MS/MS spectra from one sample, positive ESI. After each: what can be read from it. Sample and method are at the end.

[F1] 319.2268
113.098 [42] [C7H13O+]  121.100 [76] [C9H13+]  123.083 [37]  123.112 [38]  133.102 [46] [C10H13+]  137.096 [40] [C9H13O+]  147.115 [44]  148.106 [48]  149.125 [38]  157.100 [43] [C12H13+]  159.116 [66] [C12H15+]  173.129 [43]  175.107 [57]  199.151 [39]  199.164 [55]  209.153 [41] [C13H21O2+]  231.092 [45]  243.211 [41] [C18H27+]  245.189 [64] [C17H25O+]  245.223 [50] [C18H29+]  254.201 [37]  255.209 [161] [C19H27+]  257.195 [47]  271.207 [191] [C19H27O+]  273.220 [1000] [C19H29O+]  274.218 [100]  275.237 [43] [C19H31O+]  283.208 [37]  285.183 [37]  287.171 [39]  289.211 [46]  299.198 [45]  302.289 [47]  303.187 [49]  303.219 [52]  317.210 [321]
Result: Ion formula C20H31O3+; adduct and structure open. It comes off at 5.3 min.

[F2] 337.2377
109.100 [61] [C8H13+]  121.103 [72]  123.115 [93] [C9H15+]  137.130 [54]  147.116 [151] [C11H15+]  151.154 [55]  161.131 [81] [C12H17+]  163.146 [80] [C12H19+]  175.111 [46] [C12H15O+]  175.143 [50]  191.143 [55] [C13H19O+]  193.123 [122] [C12H17O2+]  199.149 [147]  201.160 [81]  230.202 [45]  243.209 [47] [C18H27+]  245.153 [92]  245.228 [1000] [C18H29+]  246.227 [163]  255.212 [245] [C19H27+]  265.195 [54] [C20H25+]  271.209 [199]  272.206 [89]  273.221 [753] [C19H29O+]  274.225 [119]  289.212 [53]  291.231 [563] [C19H31O2+]  292.233 [301]  301.216 [599] [C20H29O2+]  302.218 [221]  317.209 [51]  318.213 [59]  319.227 [779] [C20H31O3+]  320.228 [151]  335.228 [114]  337.235 [648]
Result: Likely formula C20H32O4 ([M+H]+, ion C20H33O4+). It comes off at 4.8 min.

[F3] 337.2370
95.022 [193]  109.101 [305] [C8H13+]  123.115 [170] [C9H15+]  133.067 [151]  137.096 [199] [C9H13O+]  149.096 [267] [C10H13O+]  161.131 [224] [C12H17+]  163.147 [170] [C12H19+]  187.143 [148]  191.091 [157]  193.124 [737] [C12H17O2+]  199.150 [206]  203.138 [163]  206.132 [163]  218.161 [165]  229.166 [159]  235.166 [186]  245.155 [182]  245.228 [663] [C18H29+]  255.180 [169]  255.210 [191] [C19H27+]  271.081 [203]  273.226 [466]  274.230 [203]  289.202 [176]  291.232 [580] [C19H31O2+]  292.227 [260]  301.216 [1000] [C20H29O2+]  302.171 [157]  302.214 [197]  318.217 [189]  319.227 [932] [C20H31O3+]  319.267 [180]  321.207 [256] [C19H29O4+]  335.222 [818]  337.238 [701] [C20H33O4+ precursor]
Result: Ion formula C20H33O4+; adduct and structure open. It comes off at 4.8 min.

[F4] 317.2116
119.088 [40]  131.083 [72]  133.121 [39] [C7H17O2+]  151.112 [32] [C10H15O+]  161.095 [60] [C11H13O+]  173.132 [60] [C13H17+]  174.137 [39]  177.121 [57]  183.119 [34]  187.060 [44]  197.137 [104]  201.122 [47]  214.180 [33]  215.140 [54]  215.178 [49] [C16H23+]  217.133 [42]  229.197 [61] [C17H25+]  231.216 [40]  243.145 [35]  243.218 [58]  244.214 [58]  245.157 [36]  252.999 [47]  253.192 [135] [C19H25+]  254.210 [34]  256.182 [69]  258.194 [54]  259.165 [38]  261.164 [34]  271.207 [386] [C19H27O+]  272.211 [185]  273.218 [77] [C19H29O+]  297.201 [33]  299.199 [94] [C20H27O2+]  301.279 [44]  317.210 [1000] [C20H29O3+ precursor]
Result: Ion formula C20H29O3+; adduct and structure open. It comes off at 4.9 min.

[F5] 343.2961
183.176 [15]  226.216 [163] [C14H28NO+]  240.233 [1000] [C15H30NO+]  241.235 [160]  242.240 [13]  343.296 [219] [C19H39N2O3+ precursor]
Result: Ion formula C19H39N2O3+; adduct and structure open. Likely class: Carboxylic acids and derivatives. It comes off at 4.6 min.

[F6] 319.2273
91.056 [27]  105.067 [36]  109.101 [100] [C8H13+]  123.116 [52] [C9H15+]  133.103 [69] [C10H13+]  147.116 [71] [C11H15+]  149.134 [30]  151.108 [55]  159.114 [35]  163.146 [46]  173.133 [102] [C13H17+]  191.142 [89] [C13H19O+]  193.122 [103] [C12H17O2+]  194.127 [23]  195.102 [23]  199.149 [176] [C15H19+]  200.146 [27]  212.235 [85]  213.161 [36]  217.120 [67] [C14H17O2+]  217.153 [25]  219.135 [28]  245.225 [42] [C18H29+]  255.210 [607] [C19H27+]  256.209 [91]  257.193 [24]  259.166 [27]  263.161 [30]  264.166 [55]  273.222 [837] [C19H29O+]  274.224 [166]  289.215 [51] [C19H29O2+]  297.180 [25]  301.215 [415] [C20H29O2+]  302.217 [120]  319.225 [1000] [C20H31O3+ precursor]
Result: Ion formula C20H31O3+; adduct and structure open. Likely class: Prenol lipids. It comes off at 4.8 min.

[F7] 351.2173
107.092 [198]  113.057 [142]  129.094 [235]  149.096 [163] [C10H13O+]  167.105 [478] [C10H15O2+]  189.090 [569] [C12H13O2+]  195.124 [128] [C8H19O5+]  203.106 [126] [C13H15O2+]  205.121 [145] [C13H17O2+]  207.136 [140] [C13H19O2+]  213.125 [133]  215.136 [333]  216.087 [151]  253.187 [166]  260.211 [196]  264.206 [247]  271.206 [573] [C19H27O+]  277.185 [130]  285.184 [184] [C19H25O2+]  287.200 [347] [C19H27O2+]  289.179 [161] [C18H25O3+]  289.216 [748] [C19H29O2+]  291.152 [145]  291.188 [168]  302.117 [182]  307.227 [1000] [C19H31O3+]  315.199 [228] [C20H27O3+]  316.197 [317]  317.142 [145]  317.210 [494]  322.217 [130]  333.205 [352] [C20H29O4+]  335.221 [799]  336.221 [170]  349.199 [168]  351.217 [156] [C20H31O5+ precursor]
Result: Ion formula C20H31O5+; adduct and structure open. It comes off at 5.0 min.

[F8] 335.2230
95.083 [27]  117.073 [27]  133.103 [22]  147.114 [34]  155.085 [29]  161.136 [28]  173.132 [68] [C13H17+]  174.107 [23]  184.124 [37]  189.127 [32]  197.131 [51]  199.152 [35]  210.150 [25]  214.133 [38]  215.144 [25]  229.160 [27]  229.197 [23]  243.208 [24]  245.243 [24]  253.071 [25]  253.194 [47] [C19H25+]  261.145 [24]  271.206 [414] [C19H27O+]  272.213 [70]  273.222 [49] [C19H29O+]  274.150 [29]  287.205 [29]  289.219 [30]  291.234 [30]  299.203 [50] [C20H27O2+]  317.212 [1000] [C20H29O3+]  318.178 [37]  318.218 [157]  319.225 [34]  333.228 [45]  335.223 [60] [C20H31O4+ precursor]
Result: Ion formula C20H31O4+; adduct and structure open. It comes off at 5.0 min.

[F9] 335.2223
113.096 [224] [C7H13O+]  123.114 [51]  131.083 [39]  137.133 [38] [C10H17+]  169.103 [40] [C13H13+]  171.116 [43] [C13H15+]  173.135 [38]  182.109 [37]  183.119 [48]  185.132 [116] [C14H17+]  188.150 [46]  193.119 [67]  197.130 [173]  201.165 [142] [C15H21+]  202.164 [59]  203.143 [40] [C14H19O+]  215.145 [55] [C15H19O+]  227.128 [37] [C12H19O4+]  227.180 [52] [C17H23+]  243.210 [81] [C18H27+]  253.207 [119]  271.206 [643] [C19H27O+]  272.209 [136]  273.223 [73] [C19H29O+]  289.217 [364] [C19H29O2+]  290.217 [117]  299.202 [46] [C20H27O2+]  299.230 [43]  307.229 [302] [C19H31O3+]  308.230 [85]  315.195 [50]  317.213 [430] [C20H29O3+]  318.216 [114]  332.727 [42]  333.178 [69]  335.220 [1000] [C20H31O4+ precursor]
Result: Ion formula C20H31O4+; adduct and structure open. It comes off at 4.9 min.

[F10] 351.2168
107.087 [77] [C8H11+]  131.082 [44]  137.093 [53]  145.103 [39]  158.112 [41]  159.126 [46]  173.096 [38]  173.133 [452] [C13H17+]  174.140 [88]  189.167 [181]  197.140 [41]  199.151 [82]  215.110 [43]  217.122 [59] [C14H17O2+]  217.201 [47]  219.138 [98] [C14H19O2+]  241.194 [211] [C18H25+]  243.132 [44]  243.165 [42]  243.208 [61] [C18H27+]  245.155 [37]  259.172 [38]  259.205 [89] [C18H27O+]  260.210 [49]  262.051 [53]  263.164 [65] [C16H23O3+]  286.188 [39]  287.206 [116]  289.217 [52] [C19H29O2+]  305.212 [224] [C19H29O3+]  315.198 [43] [C20H27O3+]  317.206 [87]  333.208 [1000] [C20H29O4+]  334.208 [197]  335.219 [88]  349.228 [38]
Result: Ion formula C20H31O5+; adduct and structure open. It comes off at 4.6 min.

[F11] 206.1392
98.096 [76] [C6H12N+]  155.093 [78]  160.135 [91]  167.014 [82]  170.116 [146] [C9H16NO2+]  188.129 [182] [C9H18NO3+]  189.126 [14]  206.137 [1000] [C9H20NO4+ precursor]
Result: Likely formula C9H19NO4 ([M+H]+, ion C9H20NO4+). It comes off at 4.7 min.
Ranked candidates for C9H19NO4 [M+H]+: Dexpanthenol, CC(C)(CO)C(O)C(=O)NCCCO, p=11%; none of these, p=89%

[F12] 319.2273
95.088 [90]  109.099 [88]  137.142 [79]  147.115 [60] [C11H15+]  149.095 [76] [C10H13O+]  151.145 [88]  157.102 [104] [C12H13+]  159.121 [121]  161.137 [60]  163.023 [62]  163.111 [187] [C11H15O+]  166.133 [76]  173.126 [70]  185.132 [80] [C14H17+]  193.123 [73] [C12H17O2+]  199.148 [62] [C15H19+]  201.171 [66]  229.199 [74]  231.208 [143] [C17H27+]  244.205 [76]  245.193 [113]  245.229 [180]  255.211 [170] [C19H27+]  257.193 [60] [C18H25O+]  273.220 [835] [C19H29O+]  274.217 [211]  275.193 [69]  285.143 [69]  285.188 [118] [C19H25O2+]  301.220 [155]  302.215 [64]  303.196 [172] [C19H27O3+]  303.232 [197]  304.211 [64]  317.123 [62]  319.225 [1000] [C20H31O3+ precursor]
Result: Ion formula C20H31O3+; adduct and structure open. It comes off at 5.4 min.
Ranked candidates for C20H30O3 [M+H]+: Isosteviol, CC12CCC3C(CCC4C(C)(C(=O)O)CCCC34C)(CC1=O)C2, p=24%; Steviol, C=C1CC23CCC4C(C)(C(=O)O)CCCC4(C)C2CCC1(O)C3, p=4%; none of these, p=72%

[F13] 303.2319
95.085 [65] [C7H11+]  109.102 [172] [C8H13+]  123.118 [263] [C9H15+]  131.082 [47]  137.128 [75]  138.139 [75]  147.114 [54]  149.133 [367] [C11H17+]  171.109 [55]  173.134 [48] [C13H17+]  179.106 [103] [C11H15O2+]  187.148 [93] [C14H19+]  193.118 [47]  193.206 [52]  194.121 [66]  195.139 [85] [C12H19O2+]  200.149 [56]  201.161 [187]  202.164 [106]  207.124 [49]  211.150 [51]  219.139 [47] [C14H19O2+]  227.179 [61] [C17H23+]  230.207 [52]  245.146 [61]  255.207 [55] [C19H27+]  256.211 [75]  257.227 [469] [C19H29+]  258.228 [260]  268.208 [52]  285.181 [85]  285.217 [153]  286.189 [49]  286.219 [93]  301.215 [73]  303.232 [1000] [C20H31O2+ precursor]
Result: Ion formula C20H31O2+; adduct and structure open. It comes off at 5.3 min.

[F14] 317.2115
121.103 [14] [C9H13+]  123.114 [13]  159.115 [10]  163.111 [40] [C11H15O+]  171.117 [13] [C13H15+]  173.129 [19]  175.113 [20] [C12H15O+]  183.117 [17] [C14H15+]  187.110 [12]  187.149 [13] [C14H19+]  189.129 [11]  197.125 [19]  200.149 [9]  211.149 [29] [C16H19+]  213.172 [10]  214.136 [14]  215.143 [99] [C15H19O+]  216.147 [35]  227.196 [10]  233.121 [18]  243.137 [21] [C16H19O2+]  243.211 [24] [C18H27+]  244.218 [10]  253.195 [64] [C19H25+]  254.202 [13]  255.212 [23] [C19H27+]  256.184 [15]  261.149 [36] [C16H21O3+]  264.239 [14]  271.206 [305] [C19H27O+]  272.210 [36]  273.189 [9]  273.220 [29] [C19H29O+]  299.204 [55] [C20H27O2+]  300.200 [13]  317.212 [1000] [C20H29O3+ precursor]
Result: Ion formula C20H29O3+; adduct and structure open. Likely class: Prenol lipids. It comes off at 5.1 min.

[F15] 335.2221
107.085 [177] [C8H11+]  119.085 [108] [C9H11+]  124.116 [83]  127.114 [96]  133.101 [84] [C10H13+]  147.121 [126]  167.108 [172] [C10H15O2+]  173.137 [72]  187.158 [82]  200.112 [101]  205.120 [82] [C13H17O2+]  213.127 [172]  213.166 [125] [C16H21+]  225.127 [70]  229.119 [90]  230.165 [76]  245.224 [82] [C18H29+]  270.195 [98]  271.206 [349] [C19H27O+]  272.219 [72]  273.225 [190]  274.150 [76]  275.197 [74] [C18H27O2+]  287.198 [430] [C19H27O2+]  288.190 [74]  289.217 [253] [C19H29O2+]  290.189 [85]  290.224 [182]  291.229 [162] [C19H31O2+]  295.092 [91]  315.204 [102]  317.210 [215] [C20H29O3+]  318.236 [130]  319.185 [77]  319.225 [394]  335.224 [1000] [C20H31O4+ precursor]
Result: Ion formula C20H31O4+; adduct and structure open. It comes off at 5.3 min.

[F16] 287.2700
93.066 [43] [C2H9N2O2+]  95.085 [50] [C7H11+]  189.128 [49]  226.217 [1000] [C14H28NO+]  227.217 [30]  227.240 [29]  228.092 [36]  231.137 [56]  233.199 [30]  270.245 [191] [C16H32NO2+]  287.271 [545] [C16H35N2O2+ precursor]
Result: Likely formula C16H34N2O2 ([M+H]+, ion C16H35N2O2+). It comes off at 4.6 min.
Ranked candidates for C16H34N2O2 [M+H]+: N-[2-(2-hydroxyethylamino)ethyl]dodecanamide, CCCCCCCCCCCC(=O)NCCNCCO, p=47%; N-(2-aminoethyl)-N-(2-hydroxyethyl)dodecanamide, CCCCCCCCCCCC(=O)N(CCN)CCO, p=5%; none of these, p=48%

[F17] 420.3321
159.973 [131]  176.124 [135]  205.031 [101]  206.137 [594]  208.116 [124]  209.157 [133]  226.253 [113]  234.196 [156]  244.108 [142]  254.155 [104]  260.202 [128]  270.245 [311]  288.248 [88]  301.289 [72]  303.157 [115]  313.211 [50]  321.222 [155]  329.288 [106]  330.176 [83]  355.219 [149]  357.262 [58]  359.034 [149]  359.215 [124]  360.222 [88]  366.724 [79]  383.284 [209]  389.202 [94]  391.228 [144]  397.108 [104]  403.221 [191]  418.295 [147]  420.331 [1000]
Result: Unknown. It comes off at 4.7 min.

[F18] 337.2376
93.070 [45] [C7H9+]  95.084 [125] [C7H11+]  109.102 [185] [C8H13+]  121.105 [40]  123.113 [40]  135.116 [52] [C10H15+]  147.114 [56]  149.131 [53] [C11H17+]  157.100 [44] [C12H13+]  167.107 [68] [C10H15O2+]  189.162 [40] [C14H21+]  191.139 [51]  193.122 [274] [C12H17O2+]  201.164 [64] [C15H21+]  203.180 [84] [C15H23+]  245.157 [49]  245.225 [771] [C18H29+]  246.229 [208]  255.209 [194] [C19H27+]  256.213 [42]  257.221 [48]  271.203 [63] [C19H27O+]  273.220 [820] [C19H29O+]  274.229 [143]  283.220 [43]  290.216 [48]  291.232 [683] [C19H31O2+]  292.234 [293]  301.214 [733] [C20H29O2+]  302.223 [90]  319.185 [58]  319.226 [594] [C20H31O3+]  320.229 [179]  321.235 [52]  335.223 [63]  337.235 [1000] [C20H33O4+ precursor]
Result: Likely formula C20H32O4 ([M+H]+, ion C20H33O4+). It comes off at 4.8 min.

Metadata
Source: Homo sapiens
Mass spectrometer: maXis
Study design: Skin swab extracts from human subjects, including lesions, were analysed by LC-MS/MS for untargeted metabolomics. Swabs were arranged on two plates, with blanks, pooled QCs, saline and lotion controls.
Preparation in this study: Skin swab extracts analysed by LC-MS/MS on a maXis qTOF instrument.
This injection: material: skin swab extract
Dataset: skin swabs
Repository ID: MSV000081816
